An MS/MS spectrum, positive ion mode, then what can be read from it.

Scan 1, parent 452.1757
434.1660 | 100 <C18H28NO11+ loss of H2O>
452.1749 | 59 <C18H30NO12+ (precursor)>
272.1127 | 32 <C12H18NO6+>
81.0336 | 32 <C5H5O+>
84.0809 | 30 <C5H10N+>
128.0707 | 28 <C6H10NO2+>
144.0656 | 27 <C6H10NO3+>
416.1559 | 27 <C18H26NO10+ loss of 2 H2O>
174.0762 | 27 <C7H12NO4+>
435.1638 | 23
130.0864 | 19 <C6H12NO2+>
111.0441 | 19 <C6H7O2+>
110.0601 | 18 <C6H8NO+>
166.0613 | 17
288.1073 | 15 <C12H18NO7+>
126.0549 | 13 <C6H8NO2+>
117.0546 | 12 <C5H9O3+>
99.0441 | 11 <C5H7O2+>
Assignment: The ion is C18H30NO12+. RT = 20 s

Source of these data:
Source: Mus musculus
MS platform: Q Exactive
Preparation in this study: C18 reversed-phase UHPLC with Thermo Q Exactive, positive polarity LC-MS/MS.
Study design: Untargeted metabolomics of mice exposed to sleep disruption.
Strain: C57BL/6N
Treatment: sleep disruption (group not specified)
Method: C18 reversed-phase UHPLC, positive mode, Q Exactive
Study: ONR MouseStudy
